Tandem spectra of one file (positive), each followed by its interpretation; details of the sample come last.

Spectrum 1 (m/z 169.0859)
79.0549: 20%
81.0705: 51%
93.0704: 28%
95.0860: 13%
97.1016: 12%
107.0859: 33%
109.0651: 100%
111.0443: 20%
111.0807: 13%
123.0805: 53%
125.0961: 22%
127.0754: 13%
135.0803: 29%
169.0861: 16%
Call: The ion is C9H13O3+. Elutes at 14.3 min.
Peak assignments: 169.0861 C9H13O3+ precursor; 127.0754 C7H11O2+ (C2H2O lost); 125.0961 C8H13O+ (CO2 lost); 111.0807 C7H11O+ (C2H2O2 lost); 111.0443 C6H7O2+ (C3H6O lost); 109.0651 C7H9O+ (C2H4O2 lost); 107.0859 C8H11+ (CH2O3 lost); 97.1016 C7H13+ (C2O3 lost); 95.0860 C7H11+ (C2H2O3 lost); 93.0704 C7H9+ (C2H4O3 lost); 81.0705 C6H9+ (C3H4O3 lost); 79.0549 C6H7+ (C3H6O3 lost)

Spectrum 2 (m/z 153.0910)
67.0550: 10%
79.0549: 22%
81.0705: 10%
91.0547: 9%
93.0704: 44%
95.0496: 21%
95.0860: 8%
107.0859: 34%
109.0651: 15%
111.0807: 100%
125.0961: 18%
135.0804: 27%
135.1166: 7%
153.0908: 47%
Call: The ion is C9H13O2+. Elutes at 14.3 min.
Peak assignments: 153.0908 C9H13O2+ precursor; 125.0961 C8H13O+ (CO lost); 111.0807 C7H11O+ (C2H2O lost); 109.0651 C7H9O+ (C2H4O lost); 107.0859 C8H11+ (CH2O2 lost); 95.0860 C7H11+ (C2H2O2 lost); 95.0496 C6H7O+ (C3H6O lost); 93.0704 C7H9+ (C2H4O2 lost); 91.0547 C7H7+ (C2H6O2 lost); 81.0705 C6H9+ (C3H4O2 lost); 79.0549 C6H7+ (C3H6O2 lost); 67.0550 C5H7+ (C4H6O2 lost)

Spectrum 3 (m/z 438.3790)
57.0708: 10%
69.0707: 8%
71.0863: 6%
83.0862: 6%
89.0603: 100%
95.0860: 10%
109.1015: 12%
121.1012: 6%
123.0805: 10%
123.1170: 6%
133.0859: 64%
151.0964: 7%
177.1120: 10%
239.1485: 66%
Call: C23H52NO6+; most likely C23H48O6 as [M+NH4]+. No structure assigned. Elutes at 14.4 min.
Peak assignments: 151.0964 C6H15O4+; 123.1170 C9H15+; 109.1015 C8H13+; 95.0860 C7H11+; 83.0862 C6H11+; 71.0863 C5H11+; 69.0707 C5H9+; 57.0708 C4H9+
Possible structures for C23H48O6 [M+NH4]+ (probability): 2-[2-[2-[2-(2-tridecoxyethoxy)ethoxy]ethoxy]ethoxy]ethanol, CCCCCCCCCCCCCOCCOCCOCCOCCOCCO: 0.30; other: 0.70

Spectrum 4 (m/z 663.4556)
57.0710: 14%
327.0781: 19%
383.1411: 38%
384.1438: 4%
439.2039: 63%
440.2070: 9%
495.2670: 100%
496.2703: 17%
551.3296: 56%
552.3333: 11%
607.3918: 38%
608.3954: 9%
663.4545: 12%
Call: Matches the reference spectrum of Tris(2,4-di-tert-butylphenyl)phosphate. Formula C42H63O4P, ion [M+H]+, structure CC(C)(C)c1ccc(OP(=O)(Oc2ccc(C(C)(C)C)cc2C(C)(C)C)Oc2ccc(C(C)(C)C)cc2C(C)(C)C)c(C(C)(C)C)c1. Elutes at 14.7 min.
Peak assignments: 663.4545 C42H64O4P+ precursor; 607.3918 C38H56O4P+ (C4H8 lost); 551.3296 C34H48O4P+; 495.2670 C30H40O4P+; 439.2039 C26H32O4P+; 383.1411 C22H24O4P+; 327.0781 C18H16O4P+

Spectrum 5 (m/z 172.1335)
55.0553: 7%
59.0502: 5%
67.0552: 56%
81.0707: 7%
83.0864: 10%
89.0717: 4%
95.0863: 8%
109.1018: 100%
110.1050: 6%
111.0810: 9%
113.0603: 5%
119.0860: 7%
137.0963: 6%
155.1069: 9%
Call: The ion is C9H18NO2+. Elutes at 14.6 min.
Peak assignments: 155.1069 C9H15O2+ (NH3 lost); 137.0963 C9H13O+ (H2O + NH3 lost); 119.0860 C9H11+ (2 H2O + NH3 lost); 113.0603 C6H9O2+ (C3H9N lost); 111.0810 C7H11O+ (C2H7NO lost); 109.1018 C8H13+ (CH5NO2 lost); 95.0863 C7H11+ (C2H7NO2 lost); 83.0864 C6H11+ (C3H7NO2 lost); 81.0707 C6H9+ (C3H9NO2 lost); 67.0552 C5H7+; 59.0502 C3H7O+; 55.0553 C4H7+

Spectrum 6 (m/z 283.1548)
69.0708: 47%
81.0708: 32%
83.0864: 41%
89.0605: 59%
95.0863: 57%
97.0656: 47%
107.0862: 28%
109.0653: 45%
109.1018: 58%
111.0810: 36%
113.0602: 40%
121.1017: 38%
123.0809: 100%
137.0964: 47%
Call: The ion is C15H23O5+. Elutes at 14.5 min.
Peak assignments: 137.0964 C9H13O+; 113.0602 C6H9O2+; 111.0810 C7H11O+; 109.1018 C8H13+; 109.0653 C7H9O+; 107.0862 C8H11+; 97.0656 C6H9O+; 95.0863 C7H11+; 89.0605 C4H9O2+; 83.0864 C6H11+; 81.0708 C6H9+; 69.0708 C5H9+

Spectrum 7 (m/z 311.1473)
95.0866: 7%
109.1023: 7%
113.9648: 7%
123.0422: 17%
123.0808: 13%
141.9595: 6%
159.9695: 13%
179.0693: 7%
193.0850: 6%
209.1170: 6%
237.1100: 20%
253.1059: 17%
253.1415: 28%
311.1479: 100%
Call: C14H24NaO6+; most likely C14H24O6 as [M+Na]+. No structure assigned. Elutes at 14.8 min.
Peak assignments: 311.1479 C14H24NaO6+ precursor; 253.1415 C12H22NaO4+ (C2H2O2 lost); 253.1059 C11H18NaO5+ (C3H6O lost); 237.1100 C11H18NaO4+ (C3H6O2 lost); 209.1170 C10H18NaO3+; 193.0850 C9H14NaO3+; 179.0693 C8H12NaO3+; 123.0422 C5H8NaO2+; 109.1023 C8H13+; 95.0866 C7H11+

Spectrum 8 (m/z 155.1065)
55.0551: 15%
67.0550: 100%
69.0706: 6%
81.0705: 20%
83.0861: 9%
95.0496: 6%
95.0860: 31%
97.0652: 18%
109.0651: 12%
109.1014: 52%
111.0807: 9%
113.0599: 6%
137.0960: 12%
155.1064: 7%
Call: C9H15O2+; most likely C9H14O2 as [M+H]+. No structure assigned. Elutes at 14.4 min.
Peak assignments: 155.1064 C9H15O2+ precursor; 137.0960 C9H13O+ (H2O lost); 113.0599 C6H9O2+ (C3H6 lost); 111.0807 C7H11O+ (C2H4O lost); 109.1014 C8H13+ (CH2O2 lost); 109.0651 C7H9O+ (C2H6O lost); 97.0652 C6H9O+ (C3H6O lost); 95.0860 C7H11+ (C2H4O2 lost); 95.0496 C6H7O+ (C3H8O lost); 83.0861 C6H11+ (C3H4O2 lost); 81.0705 C6H9+ (C3H6O2 lost); 69.0706 C5H9+ (C4H6O2 lost); 67.0550 C5H7+ (C4H8O2 lost); 55.0551 C4H7+
Possible structures for C9H14O2 [M+H]+ (probability): 5-pent-1-enyloxolan-2-one, CCCC=CC1CCC(=O)O1: 0.12; other: 0.88

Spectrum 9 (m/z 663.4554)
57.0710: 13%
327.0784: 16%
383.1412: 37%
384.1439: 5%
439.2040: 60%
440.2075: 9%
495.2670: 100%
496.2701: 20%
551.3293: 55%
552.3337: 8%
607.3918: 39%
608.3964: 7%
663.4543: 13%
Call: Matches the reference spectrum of Tris(2,4-di-tert-butylphenyl)phosphate. Formula C42H63O4P, ion [M+H]+, structure CC(C)(C)c1ccc(OP(=O)(Oc2ccc(C(C)(C)C)cc2C(C)(C)C)Oc2ccc(C(C)(C)C)cc2C(C)(C)C)c(C(C)(C)C)c1. Elutes at 14.5 min.
Peak assignments: 663.4543 C42H64O4P+ precursor; 607.3918 C38H56O4P+ (C4H8 lost); 551.3293 C34H48O4P+; 495.2670 C30H40O4P+; 439.2040 C26H32O4P+; 383.1412 C22H24O4P+; 327.0784 C18H16O4P+

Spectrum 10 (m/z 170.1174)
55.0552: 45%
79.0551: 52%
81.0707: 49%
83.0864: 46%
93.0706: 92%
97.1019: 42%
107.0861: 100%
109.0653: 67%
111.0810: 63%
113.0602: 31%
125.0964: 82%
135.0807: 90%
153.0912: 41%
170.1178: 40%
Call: The ion is C9H16NO2+. Elutes at 14.5 min.
Peak assignments: 170.1178 C9H16NO2+ precursor; 153.0912 C9H13O2+ (NH3 lost); 125.0964 C8H13O+ (CH3NO lost); 113.0602 C6H9O2+ (C3H7N lost); 111.0810 C7H11O+ (C2H5NO lost); 109.0653 C7H9O+ (C2H7NO lost); 107.0861 C8H11+ (CH5NO2 lost); 97.1019 C7H13+ (C2H3NO2 lost); 93.0706 C7H9+ (C2H7NO2 lost); 83.0864 C6H11+ (C3H5NO2 lost); 81.0707 C6H9+ (C3H7NO2 lost); 79.0551 C6H7+ (C3H9NO2 lost); 55.0552 C4H7+

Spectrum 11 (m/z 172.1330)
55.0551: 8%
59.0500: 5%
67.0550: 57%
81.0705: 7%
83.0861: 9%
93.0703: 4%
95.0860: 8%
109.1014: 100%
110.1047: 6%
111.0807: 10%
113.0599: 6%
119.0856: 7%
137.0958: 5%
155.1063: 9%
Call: The ion is C9H18NO2+. Elutes at 14.2 min.
Peak assignments: 119.0856 C9H11+ (2 H2O + NH3 lost); 113.0599 C6H9O2+ (C3H9N lost); 111.0807 C7H11O+ (C2H7NO lost); 109.1014 C8H13+ (CH5NO2 lost); 95.0860 C7H11+ (C2H7NO2 lost); 93.0703 C7H9+ (C2H9NO2 lost); 83.0861 C6H11+ (C3H7NO2 lost); 81.0705 C6H9+ (C3H9NO2 lost); 67.0550 C5H7+; 59.0500 C3H7O+; 55.0551 C4H7+

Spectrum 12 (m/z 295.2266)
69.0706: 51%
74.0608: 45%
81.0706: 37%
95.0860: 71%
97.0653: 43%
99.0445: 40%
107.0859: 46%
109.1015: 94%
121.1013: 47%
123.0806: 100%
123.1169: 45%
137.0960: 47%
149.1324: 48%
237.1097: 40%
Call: The ion is C18H31O3+. Elutes at 14.3 min.
Peak assignments: 149.1324 C11H17+; 137.0960 C9H13O+; 123.1169 C9H15+; 109.1015 C8H13+; 107.0859 C8H11+; 99.0445 C5H7O2+; 97.0653 C6H9O+; 95.0860 C7H11+; 81.0706 C6H9+; 69.0706 C5H9+

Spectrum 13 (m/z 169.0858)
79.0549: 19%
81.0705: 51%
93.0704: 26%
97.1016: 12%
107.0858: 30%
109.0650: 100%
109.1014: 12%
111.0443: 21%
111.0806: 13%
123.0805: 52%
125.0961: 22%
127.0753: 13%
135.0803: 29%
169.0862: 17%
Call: The ion is C9H13O3+. Elutes at 14.5 min.
Peak assignments: 169.0862 C9H13O3+ precursor; 127.0753 C7H11O2+ (C2H2O lost); 125.0961 C8H13O+ (CO2 lost); 111.0806 C7H11O+ (C2H2O2 lost); 111.0443 C6H7O2+ (C3H6O lost); 109.0650 C7H9O+ (C2H4O2 lost); 107.0858 C8H11+ (CH2O3 lost); 97.1016 C7H13+ (C2O3 lost); 93.0704 C7H9+ (C2H4O3 lost); 81.0705 C6H9+ (C3H4O3 lost); 79.0549 C6H7+ (C3H6O3 lost)

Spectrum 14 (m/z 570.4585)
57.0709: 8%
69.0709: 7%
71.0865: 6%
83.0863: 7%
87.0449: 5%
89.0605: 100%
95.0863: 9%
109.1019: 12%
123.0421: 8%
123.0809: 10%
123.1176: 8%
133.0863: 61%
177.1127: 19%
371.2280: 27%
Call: C29H64NO9+; most likely C29H60O9 as [M+NH4]+. No structure assigned. Elutes at 14.6 min.
Peak assignments: 371.2280 C16H35O9+; 177.1127 C8H17O4+; 123.1176 C9H15+; 109.1019 C8H13+; 95.0863 C7H11+; 89.0605 C4H9O2+; 87.0449 C4H7O2+; 83.0863 C6H11+; 71.0865 C5H11+; 69.0709 C5H9+; 57.0709 C4H9+
Possible structures for C29H60O9 [M+NH4]+ (probability): CCCCCCCCCCCCCOCCOCCOCCOCCOCCOCCOCCOCCO: 0.30; CC(C)CCCCCCCCCCOCCOCCOCCOCCOCCOCCOCCOCCO: 0.07; other: 0.63

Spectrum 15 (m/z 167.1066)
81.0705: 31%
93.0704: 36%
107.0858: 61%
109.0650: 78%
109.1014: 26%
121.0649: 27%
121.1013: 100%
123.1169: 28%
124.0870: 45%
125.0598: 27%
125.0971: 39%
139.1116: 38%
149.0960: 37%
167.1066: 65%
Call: The ion is C10H15O2+. Elutes at 14.2 min.
Peak assignments: 167.1066 C10H15O2+ precursor; 139.1116 C9H15O+ (CO lost); 125.0971 C8H13O+ (C2H2O lost); 125.0598 C7H9O2+ (C3H6 lost); 123.1169 C9H15+ (CO2 lost); 121.0649 C8H9O+ (C2H6O lost); 109.1014 C8H13+ (C2H2O2 lost); 109.0650 C7H9O+ (C3H6O lost); 107.0858 C8H11+ (C2H4O2 lost); 93.0704 C7H9+ (C3H6O2 lost); 81.0705 C6H9+ (C4H6O2 lost)

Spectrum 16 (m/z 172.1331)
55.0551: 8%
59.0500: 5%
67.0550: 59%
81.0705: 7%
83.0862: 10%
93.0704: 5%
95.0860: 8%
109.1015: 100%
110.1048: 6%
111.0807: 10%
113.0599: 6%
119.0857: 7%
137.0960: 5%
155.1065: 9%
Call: The ion is C9H18NO2+. Elutes at 14.4 min.
Peak assignments: 137.0960 C9H13O+ (H2O + NH3 lost); 119.0857 C9H11+ (2 H2O + NH3 lost); 113.0599 C6H9O2+ (C3H9N lost); 111.0807 C7H11O+ (C2H7NO lost); 109.1015 C8H13+ (CH5NO2 lost); 95.0860 C7H11+ (C2H7NO2 lost); 93.0704 C7H9+ (C2H9NO2 lost); 83.0862 C6H11+ (C3H7NO2 lost); 81.0705 C6H9+ (C3H9NO2 lost); 67.0550 C5H7+; 59.0500 C3H7O+; 55.0551 C4H7+

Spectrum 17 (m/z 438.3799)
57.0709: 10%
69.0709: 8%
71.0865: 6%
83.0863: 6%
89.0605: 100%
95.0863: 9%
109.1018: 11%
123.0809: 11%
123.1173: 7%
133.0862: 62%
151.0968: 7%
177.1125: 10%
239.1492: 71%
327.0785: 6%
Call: C23H52NO6+; most likely C23H48O6 as [M+NH4]+. No structure assigned. Likely class: Organooxygen compounds. Elutes at 14.6 min.
Peak assignments: 239.1492 C10H23O6+; 151.0968 C6H15O4+; 123.1173 C9H15+; 109.1018 C8H13+; 95.0863 C7H11+; 83.0863 C6H11+; 71.0865 C5H11+; 69.0709 C5H9+; 57.0709 C4H9+
Possible structures for C23H48O6 [M+NH4]+ (probability): 2-[2-[2-[2-(2-tridecoxyethoxy)ethoxy]ethoxy]ethoxy]ethanol, CCCCCCCCCCCCCOCCOCCOCCOCCOCCO: 0.30; other: 0.70

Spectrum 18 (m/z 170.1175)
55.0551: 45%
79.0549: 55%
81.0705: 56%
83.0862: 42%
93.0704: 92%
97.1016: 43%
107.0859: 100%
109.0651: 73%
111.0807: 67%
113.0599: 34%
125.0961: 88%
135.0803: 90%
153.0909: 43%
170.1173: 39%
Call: The ion is C9H16NO2+. Elutes at 14.3 min.
Peak assignments: 170.1173 C9H16NO2+ precursor; 125.0961 C8H13O+ (CH3NO lost); 113.0599 C6H9O2+ (C3H7N lost); 111.0807 C7H11O+ (C2H5NO lost); 109.0651 C7H9O+ (C2H7NO lost); 107.0859 C8H11+ (CH5NO2 lost); 97.1016 C7H13+ (C2H3NO2 lost); 93.0704 C7H9+ (C2H7NO2 lost); 83.0862 C6H11+ (C3H5NO2 lost); 81.0705 C6H9+ (C3H7NO2 lost); 79.0549 C6H7+ (C3H9NO2 lost); 55.0551 C4H7+

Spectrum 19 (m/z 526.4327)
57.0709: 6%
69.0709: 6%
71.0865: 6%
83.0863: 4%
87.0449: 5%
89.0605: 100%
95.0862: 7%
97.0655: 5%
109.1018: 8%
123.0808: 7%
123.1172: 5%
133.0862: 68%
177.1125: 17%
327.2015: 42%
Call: C27H60NO8+; most likely C27H56O8 as [M+NH4]+. No structure assigned. Likely class: Organooxygen compounds. Elutes at 14.6 min.
Peak assignments: 327.2015 C14H31O8+; 123.1172 C9H15+; 109.1018 C8H13+; 97.0655 C6H9O+; 95.0862 C7H11+; 87.0449 C4H7O2+; 83.0863 C6H11+; 71.0865 C5H11+; 69.0709 C5H9+; 57.0709 C4H9+
Possible structures for C27H56O8 [M+NH4]+ (probability): CCCCCCCCCCCCCOCCOCCOCCOCCOCCOCCOCCO: 0.19; CCCCCCCCCCCC(C)OCCOCCOCCOCCOCCOCCOCCO (in silico): 0.10; other: 0.71

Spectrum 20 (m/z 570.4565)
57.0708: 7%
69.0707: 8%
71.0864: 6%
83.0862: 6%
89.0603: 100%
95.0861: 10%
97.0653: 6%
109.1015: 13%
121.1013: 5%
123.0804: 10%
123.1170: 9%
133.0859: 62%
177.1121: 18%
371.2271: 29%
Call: C29H64NO9+; most likely C29H60O9 as [M+NH4]+. No structure assigned. Elutes at 14.2 min.
Peak assignments: 177.1121 C8H17O4+; 123.1170 C9H15+; 109.1015 C8H13+; 97.0653 C6H9O+; 95.0861 C7H11+; 89.0603 C4H9O2+; 83.0862 C6H11+; 71.0864 C5H11+; 69.0707 C5H9+; 57.0708 C4H9+
Possible structures for C29H60O9 [M+NH4]+ (probability): CCCCCCCCCCCCCOCCOCCOCCOCCOCCOCCOCCOCCO: 0.30; CC(C)CCCCCCCCCCOCCOCCOCCOCCOCCOCCOCCOCCO: 0.07; other: 0.63

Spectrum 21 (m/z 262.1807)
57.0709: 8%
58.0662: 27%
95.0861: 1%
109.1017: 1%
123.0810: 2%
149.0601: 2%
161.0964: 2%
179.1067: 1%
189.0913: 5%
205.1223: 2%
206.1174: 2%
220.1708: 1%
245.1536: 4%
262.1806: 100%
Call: The ion is C16H24NO2+. Elutes at 14.6 min.
Peak assignments: 262.1806 C16H24NO2+ precursor; 245.1536 C16H21O2+ (NH3 lost); 220.1708 C14H22NO+ (C2H2O lost); 205.1223 C13H17O2+ (C3H7N lost); 189.0913 C12H13O2+ (C4H11N lost); 179.1067 C11H15O2+ (C5H9N lost); 161.0964 C11H13O+; 149.0601 C9H9O2+; 109.1017 C8H13+; 58.0662 C3H8N+; 57.0709 C4H9+

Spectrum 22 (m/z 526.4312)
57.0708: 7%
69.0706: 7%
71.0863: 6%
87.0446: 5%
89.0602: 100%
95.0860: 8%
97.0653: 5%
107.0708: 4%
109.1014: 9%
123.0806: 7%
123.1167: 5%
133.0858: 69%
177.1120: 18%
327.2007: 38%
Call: C27H60NO8+; most likely C27H56O8 as [M+NH4]+. No structure assigned. Likely class: Organooxygen compounds. Elutes at 14.2 min.
Peak assignments: 123.1167 C9H15+; 109.1014 C8H13+; 107.0708 C4H11O3+; 97.0653 C6H9O+; 95.0860 C7H11+; 87.0446 C4H7O2+; 71.0863 C5H11+; 69.0706 C5H9+; 57.0708 C4H9+
Possible structures for C27H56O8 [M+NH4]+ (probability): CCCCCCCCCCCCCOCCOCCOCCOCCOCCOCCOCCO: 0.19; CCCCCCCCCCCC(C)OCCOCCOCCOCCOCCOCCOCCO (in silico): 0.10; other: 0.71

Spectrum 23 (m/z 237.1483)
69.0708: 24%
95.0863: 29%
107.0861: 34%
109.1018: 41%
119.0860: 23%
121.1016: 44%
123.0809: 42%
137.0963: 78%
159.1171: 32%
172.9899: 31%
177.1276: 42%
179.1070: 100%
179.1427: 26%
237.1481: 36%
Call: The ion is C14H21O3+. Elutes at 14.5 min.
Peak assignments: 237.1481 C14H21O3+ precursor; 179.1070 C11H15O2+ (C3H6O lost); 177.1276 C12H17O+ (C2H4O2 lost); 159.1171 C12H15+ (C2H6O3 lost); 137.0963 C9H13O+; 119.0860 C9H11+; 109.1018 C8H13+; 107.0861 C8H11+; 95.0863 C7H11+; 69.0708 C5H9+
Possible structures for C14H20O3 [M+H]+ (probability): CC(=O)C=C(C)C12OOC(C=C1C)CC2(C)C: 0.19; CC(=O)C=C(C)C12OC1(C)C1OC1CC2(C)C: 0.05; other: 0.76

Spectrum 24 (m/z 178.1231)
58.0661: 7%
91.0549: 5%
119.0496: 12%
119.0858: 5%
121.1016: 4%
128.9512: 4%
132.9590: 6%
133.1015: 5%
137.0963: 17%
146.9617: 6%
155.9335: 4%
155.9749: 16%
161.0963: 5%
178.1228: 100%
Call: The ion is C11H16NO+. Elutes at 14.7 min.
Peak assignments: 178.1228 C11H16NO+ precursor; 161.0963 C11H13O+ (NH3 lost); 137.0963 C9H13O+ (C2H3N lost); 119.0858 C9H11+ (C2H5NO lost); 119.0496 C8H7O+ (C3H9N lost); 91.0549 C7H7+ (C4H9NO lost); 58.0661 C3H8N+

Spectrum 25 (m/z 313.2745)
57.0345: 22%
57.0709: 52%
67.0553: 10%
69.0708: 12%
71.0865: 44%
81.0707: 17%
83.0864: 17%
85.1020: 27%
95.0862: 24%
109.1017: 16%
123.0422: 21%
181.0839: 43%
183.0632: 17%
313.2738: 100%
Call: The ion is C19H37O3+. Elutes at 14.7 min.
Peak assignments: 313.2738 C19H37O3+ precursor; 109.1017 C8H13+; 95.0862 C7H11+; 85.1020 C6H13+; 83.0864 C6H11+; 81.0707 C6H9+; 71.0865 C5H11+; 69.0708 C5H9+; 67.0553 C5H7+; 57.0709 C4H9+; 57.0345 C3H5O+

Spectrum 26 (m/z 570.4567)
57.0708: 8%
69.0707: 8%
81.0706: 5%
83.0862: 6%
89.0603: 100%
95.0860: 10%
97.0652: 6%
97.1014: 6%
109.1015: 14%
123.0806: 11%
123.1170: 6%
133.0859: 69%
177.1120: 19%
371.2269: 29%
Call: C29H64NO9+; most likely C29H60O9 as [M+NH4]+. No structure assigned. Elutes at 14.4 min.
Peak assignments: 123.1170 C9H15+; 109.1015 C8H13+; 97.1014 C7H13+; 97.0652 C6H9O+; 95.0860 C7H11+; 89.0603 C4H9O2+; 83.0862 C6H11+; 81.0706 C6H9+; 69.0707 C5H9+; 57.0708 C4H9+
Possible structures for C29H60O9 [M+NH4]+ (probability): CCCCCCCCCCCCCOCCOCCOCCOCCOCCOCCOCCOCCO: 0.30; CC(C)CCCCCCCCCCOCCOCCOCCOCCOCCOCCOCCOCCO: 0.07; other: 0.63

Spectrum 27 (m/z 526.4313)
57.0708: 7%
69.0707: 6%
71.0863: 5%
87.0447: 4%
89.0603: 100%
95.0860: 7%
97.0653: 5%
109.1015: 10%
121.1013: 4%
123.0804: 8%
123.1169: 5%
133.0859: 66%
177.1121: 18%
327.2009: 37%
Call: C27H60NO8+; most likely C27H56O8 as [M+NH4]+. No structure assigned. Likely class: Organooxygen compounds. Elutes at 14.4 min.
Peak assignments: 123.1169 C9H15+; 109.1015 C8H13+; 97.0653 C6H9O+; 95.0860 C7H11+; 87.0447 C4H7O2+; 71.0863 C5H11+; 69.0707 C5H9+; 57.0708 C4H9+
Possible structures for C27H56O8 [M+NH4]+ (probability): CCCCCCCCCCCCCOCCOCCOCCOCCOCCOCCOCCO: 0.19; CCCCCCCCCCCC(C)OCCOCCOCCOCCOCCOCCOCCO (in silico): 0.10; other: 0.71

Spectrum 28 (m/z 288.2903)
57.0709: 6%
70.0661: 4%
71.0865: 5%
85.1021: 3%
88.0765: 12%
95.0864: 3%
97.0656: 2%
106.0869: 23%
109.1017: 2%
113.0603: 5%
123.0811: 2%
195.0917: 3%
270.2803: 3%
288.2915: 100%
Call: The ion is C17H38NO2+. Elutes at 14.6 min.
Peak assignments: 288.2915 C17H38NO2+ precursor; 270.2803 C17H36NO+ (H2O lost); 109.1017 C8H13+; 97.0656 C6H9O+; 95.0864 C7H11+; 85.1021 C6H13+; 71.0865 C5H11+; 57.0709 C4H9+

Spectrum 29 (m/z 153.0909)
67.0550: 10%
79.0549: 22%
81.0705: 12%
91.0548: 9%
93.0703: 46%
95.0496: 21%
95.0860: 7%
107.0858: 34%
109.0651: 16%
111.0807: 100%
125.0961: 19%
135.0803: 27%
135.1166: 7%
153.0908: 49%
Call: The ion is C9H13O2+. Elutes at 14.1 min.
Peak assignments: 153.0908 C9H13O2+ precursor; 125.0961 C8H13O+ (CO lost); 111.0807 C7H11O+ (C2H2O lost); 109.0651 C7H9O+ (C2H4O lost); 107.0858 C8H11+ (CH2O2 lost); 95.0860 C7H11+ (C2H2O2 lost); 95.0496 C6H7O+ (C3H6O lost); 93.0703 C7H9+ (C2H4O2 lost); 91.0548 C7H7+ (C2H6O2 lost); 81.0705 C6H9+ (C3H4O2 lost); 79.0549 C6H7+ (C3H6O2 lost); 67.0550 C5H7+ (C4H6O2 lost)

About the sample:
Source given for the study: environmental samples
Study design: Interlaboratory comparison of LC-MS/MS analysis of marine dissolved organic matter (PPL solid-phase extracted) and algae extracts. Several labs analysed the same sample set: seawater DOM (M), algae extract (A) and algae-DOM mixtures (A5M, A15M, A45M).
Sample: material: algae extract 45% in marine DOM; method: laboratory 12; extract: PPL solid-phase extraction
Study: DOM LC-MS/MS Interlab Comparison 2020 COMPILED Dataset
